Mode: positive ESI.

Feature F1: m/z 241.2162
87.0447:100[C4H7O2+] 69.0707:57[C5H9+] 57.0707:32[C4H9+] 71.0863:25[C5H11+] 83.0862:22[C6H11+] 97.1019:21[C7H13+] 111.1173:19[C8H15+] 59.0499:16[C3H7O+] 101.0603:10[C5H9O2+] 85.1020:9[C6H13+] 115.0757:8[C6H11O2+] 55.0551:8[C4H7+] 95.0863:7[C7H11+] 111.0809:7[C7H11O+] 109.1018:7[C8H13+] 121.1014:6[C9H13+] 135.1172:5 153.1273:5[C10H17O+]
ID: Ion C15H29O2+, likely [M+H]+ of C15H28O2; structure open. Estimated probability 0.97. Retention 36.6 min.

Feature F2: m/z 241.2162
87.0447:100[C4H7O2+] 69.0706:55[C5H9+] 57.0707:27[C4H9+] 83.0862:21[C6H11+] 97.1017:21[C7H13+] 71.0863:21[C5H11+] 59.0500:16[C3H7O+] 111.1172:15[C8H15+] 101.0602:10[C5H9O2+] 85.1019:9[C6H13+] 115.0758:8[C6H11O2+] 111.0809:8[C7H11O+] 55.0551:7[C4H7+] 95.0862:7[C7H11+] 121.1014:6[C9H13+] 109.1015:6[C8H13+] 135.1170:5 107.0860:4[C8H11+]
ID: Ion C15H29O2+, likely [M+H]+ of C15H28O2; structure open. Estimated probability 0.97. Retention 36.7 min.

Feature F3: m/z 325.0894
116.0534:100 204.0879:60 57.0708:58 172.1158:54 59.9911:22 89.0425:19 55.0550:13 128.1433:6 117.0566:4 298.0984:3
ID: No annotation. Retention 36.7 min.

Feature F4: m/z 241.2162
87.0447:100[C4H7O2+] 69.0707:47[C5H9+] 57.0707:27[C4H9+] 97.1018:22[C7H13+] 83.0862:21[C6H11+] 71.0864:20[C5H11+] 111.1172:16[C8H15+] 59.0499:13[C3H7O+] 101.0604:9[C5H9O2+] 55.0551:9[C4H7+] 115.0757:8[C6H11O2+] 111.0808:8[C7H11O+] 95.0863:7[C7H11+] 85.1017:7[C6H13+] 107.0860:6[C8H11+] 121.1014:6[C9H13+] 125.0964:4[C8H13O+] 149.1325:4
ID: Composition C15H29O2+; not identified further. Estimated probability 1.00. Retention 36.7 min.

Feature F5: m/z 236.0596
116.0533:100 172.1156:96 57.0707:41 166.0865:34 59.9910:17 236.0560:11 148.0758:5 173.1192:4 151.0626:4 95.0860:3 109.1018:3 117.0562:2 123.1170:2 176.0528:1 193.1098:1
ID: Unassigned. Retention 36.7 min.

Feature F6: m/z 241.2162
87.0447:100[C4H7O2+] 69.0706:64[C5H9+] 57.0708:32[C4H9+] 71.0863:23[C5H11+] 97.1016:23[C7H13+] 111.1172:21[C8H15+] 83.0863:21[C6H11+] 59.0498:16[C3H7O+] 111.0810:8[C7H11O+] 85.1020:7[C6H13+] 101.0601:7[C5H9O2+] 95.0860:7[C7H11+] 55.0551:7[C4H7+] 81.0710:5[C6H9+] 77.0119:4 97.0655:4[C6H9O+] 149.1327:4
ID: Ion C15H29O2+, likely [M+H]+ of C15H28O2; structure open. Estimated probability 0.96. Retention 36.7 min.

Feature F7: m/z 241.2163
87.0447:100[C4H7O2+] 69.0707:63[C5H9+] 57.0707:30[C4H9+] 71.0863:22[C5H11+] 97.1018:22[C7H13+] 83.0863:22[C6H11+] 111.1172:17[C8H15+] 59.0500:16[C3H7O+] 85.1019:10[C6H13+] 101.0604:10[C5H9O2+] 111.0809:9[C7H11O+] 115.0758:8[C6H11O2+] 55.0551:8[C4H7+] 95.0860:8[C7H11+] 109.1018:6[C8H13+] 135.1174:5 107.0860:5[C8H11+] 121.1016:5[C9H13+]
ID: Ion C15H29O2+, likely [M+H]+ of C15H28O2; structure open. Estimated probability 0.97. Retention 36.6 min.

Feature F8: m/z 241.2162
87.0447:100[C4H7O2+] 69.0706:55[C5H9+] 57.0707:27[C4H9+] 83.0862:22[C6H11+] 71.0863:21[C5H11+] 97.1018:20[C7H13+] 59.0499:15[C3H7O+] 111.1173:14[C8H15+] 101.0603:10[C5H9O2+] 85.1017:9[C6H13+] 111.0809:8[C7H11O+] 55.0551:7[C4H7+] 115.0758:7[C6H11O2+] 95.0861:7[C7H11+] 121.1015:5[C9H13+] 109.1016:5[C8H13+] 97.0654:5[C6H9O+] 139.1119:4[C9H15O+]
ID: Ion C15H29O2+, likely [M+H]+ of C15H28O2; structure open. Estimated probability 0.97. Retention 36.6 min.

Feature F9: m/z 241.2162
87.0447:100[C4H7O2+] 69.0707:57[C5H9+] 57.0707:31[C4H9+] 71.0863:24[C5H11+] 97.1018:23[C7H13+] 83.0862:22[C6H11+] 111.1174:18[C8H15+] 59.0499:17[C3H7O+] 85.1020:10[C6H13+] 111.0809:10[C7H11O+] 115.0759:10[C6H11O2+] 101.0602:10[C5H9O2+] 55.0551:9[C4H7+] 95.0861:8[C7H11+] 109.1015:6[C8H13+] 97.0655:6[C6H9O+] 121.1015:5[C9H13+] 135.1170:5
ID: Ion C15H29O2+, likely [M+H]+ of C15H28O2; structure open. Estimated probability 0.97. Retention 36.6 min.

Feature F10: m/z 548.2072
116.0533:100[C5H10NS+] 172.1157:77[C9H18NS+] 57.0707:42[C4H9+] 204.0879:25[C9H11F3N2+•] 59.9911:21[CH2NS+] 178.0324:13 236.0597:8[C9H7FN5O2+] 148.0758:6 89.0425:5[C4H9S+] 123.1171:5[C9H15+] 128.1436:3 173.1191:3 191.0638:3 474.4289:3 55.0551:3 117.0569:2 311.0870:2 130.0688:2
ID: Ion C25H29F3N7O2S+; neutral C25H28F3N7O2S, RDBE 14; structure open. Retention 36.6 min.

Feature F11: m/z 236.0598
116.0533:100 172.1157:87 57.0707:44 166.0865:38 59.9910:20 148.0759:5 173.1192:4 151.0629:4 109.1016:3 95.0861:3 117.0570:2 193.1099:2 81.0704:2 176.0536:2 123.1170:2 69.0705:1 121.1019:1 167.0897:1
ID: Unassigned. Retention 36.7 min.

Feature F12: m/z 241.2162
87.0447:100[C4H7O2+] 69.0707:57[C5H9+] 57.0708:30[C4H9+] 83.0862:24[C6H11+] 97.1019:22[C7H13+] 71.0863:20[C5H11+] 111.1172:20[C8H15+] 59.0500:14[C3H7O+] 85.1018:10[C6H13+] 101.0603:10[C5H9O2+] 111.0809:9[C7H11O+] 115.0759:9[C6H11O2+] 55.0551:8[C4H7+] 95.0861:8[C7H11+] 109.1015:6[C8H13+] 139.1120:6[C9H15O+] 121.1014:5[C9H13+] 135.1174:5
ID: Ion C15H29O2+, likely [M+H]+ of C15H28O2; structure open. Estimated probability 0.97. Retention 36.6 min.

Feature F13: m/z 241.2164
87.0447:100[C4H7O2+] 69.0707:55[C5H9+] 57.0708:29[C4H9+] 83.0862:25[C6H11+] 97.1018:23[C7H13+] 71.0863:23[C5H11+] 111.1173:16[C8H15+] 59.0500:15[C3H7O+] 101.0603:10[C5H9O2+] 85.1018:10[C6H13+] 55.0551:9[C4H7+] 115.0759:9[C6H11O2+] 111.0809:8[C7H11O+] 109.1017:6[C8H13+] 121.1017:6[C9H13+] 139.1121:5[C9H15O+] 95.0862:5[C7H11+] 135.1170:5
ID: Ion C15H29O2+, likely [M+H]+ of C15H28O2; structure open. Estimated probability 0.97. Retention 36.6 min.

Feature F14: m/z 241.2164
87.0447:100[C4H7O2+] 69.0706:61[C5H9+] 57.0707:26[C4H9+] 83.0862:22[C6H11+] 97.1018:19[C7H13+] 71.0864:19[C5H11+] 59.0500:15[C3H7O+] 111.1173:15[C8H15+] 101.0601:11[C5H9O2+] 95.0863:9[C7H11+] 85.1018:9[C6H13+] 115.0757:8[C6H11O2+] 55.0550:7[C4H7+] 111.0808:7[C7H11O+] 121.1013:6[C9H13+] 109.1018:5[C8H13+] 107.0859:5[C8H11+] 153.1275:2
ID: Ion C15H29O2+, likely [M+H]+ of C15H28O2; structure open. Estimated probability 0.97. Retention 36.7 min.

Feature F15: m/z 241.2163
87.0448:100[C4H7O2+] 69.0707:55[C5H9+] 57.0708:28[C4H9+] 83.0862:25[C6H11+] 71.0863:23[C5H11+] 97.1018:23[C7H13+] 59.0500:16[C3H7O+] 111.1173:16[C8H15+] 101.0603:11[C5H9O2+] 111.0809:9[C7H11O+] 85.1018:9[C6H13+] 115.0759:8[C6H11O2+] 95.0861:7[C7H11+] 109.1017:7[C8H13+] 55.0551:7[C4H7+] 121.1017:6[C9H13+] 139.1120:6[C9H15O+] 135.1170:5
ID: Ion C15H29O2+, likely [M+H]+ of C15H28O2; structure open. Estimated probability 0.97. Retention 36.6 min.

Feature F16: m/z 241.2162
87.0447:100[C4H7O2+] 69.0706:57[C5H9+] 57.0707:26[C4H9+] 83.0862:23[C6H11+] 97.1017:23[C7H13+] 71.0863:20[C5H11+] 111.1173:16[C8H15+] 59.0500:13[C3H7O+] 101.0602:11[C5H9O2+] 55.0551:9[C4H7+] 111.0809:8[C7H11O+] 85.1018:8[C6H13+] 95.0862:8[C7H11+] 115.0758:7[C6H11O2+] 109.1018:6[C8H13+] 139.1120:5[C9H15O+] 107.0859:5[C8H11+] 121.1018:5[C9H13+]
ID: Ion C15H29O2+, likely [M+H]+ of C15H28O2; structure open. Estimated probability 0.97. Retention 36.7 min.

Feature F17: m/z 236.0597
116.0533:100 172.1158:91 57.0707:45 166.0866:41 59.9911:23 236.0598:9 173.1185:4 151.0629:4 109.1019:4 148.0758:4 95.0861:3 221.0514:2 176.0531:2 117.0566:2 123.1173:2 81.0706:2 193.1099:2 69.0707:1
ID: No annotation. Retention 36.7 min.

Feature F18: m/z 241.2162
87.0447:100[C4H7O2+] 69.0707:56[C5H9+] 57.0707:30[C4H9+] 71.0863:24[C5H11+] 97.1018:24[C7H13+] 83.0862:21[C6H11+] 111.1173:17[C8H15+] 59.0500:14[C3H7O+] 85.1018:10[C6H13+] 101.0604:9[C5H9O2+] 115.0759:8[C6H11O2+] 55.0551:8[C4H7+] 111.0810:8[C7H11O+] 95.0862:7[C7H11+] 88.0223:7 109.1017:7[C8H13+] 97.0655:5[C6H9O+] 121.1015:5[C9H13+]
ID: Ion C15H29O2+, likely [M+H]+ of C15H28O2; structure open. Estimated probability 0.97. Retention 36.7 min.

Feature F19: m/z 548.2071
116.0533:100[C5H10NS+] 172.1157:70[C9H18NS+] 57.0707:47[C4H9+] 204.0878:26[C9H11F3N2+•] 59.9911:25[CH2NS+] 178.0326:14[C9H8NOS+] 236.0605:8[C9H10N5OS+] 89.0424:7[C4H9S+] 148.0758:6 123.1170:4[C9H15+] 55.0551:2 474.4291:2 191.0645:2 173.1194:2 117.0568:2 128.1437:1 531.4920:1 118.0689:1
ID: Formula C25H28F3N7O2S ([M+H]+), rings plus double bonds: 14. No structure assigned. Retention 36.6 min.

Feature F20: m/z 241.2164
87.0448:100[C4H7O2+] 69.0707:52[C5H9+] 57.0707:33[C4H9+] 83.0862:23[C6H11+] 97.1019:22[C7H13+] 71.0863:20[C5H11+] 59.0500:16[C3H7O+] 111.1173:16[C8H15+] 85.1019:13[C6H13+] 111.0809:11[C7H11O+] 115.0756:10[C6H11O2+] 101.0604:10[C5H9O2+] 55.0552:7[C4H7+] 109.1017:7[C8H13+] 121.1014:6[C9H13+] 95.0862:6[C7H11+] 139.1122:5[C9H15O+] 135.1168:5
ID: Ion C15H29O2+, likely [M+H]+ of C15H28O2; structure open. Estimated probability 0.97. Retention 36.5 min.

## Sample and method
Source given for the study: environmental samples
Method: hydroxyl derivatization
Project: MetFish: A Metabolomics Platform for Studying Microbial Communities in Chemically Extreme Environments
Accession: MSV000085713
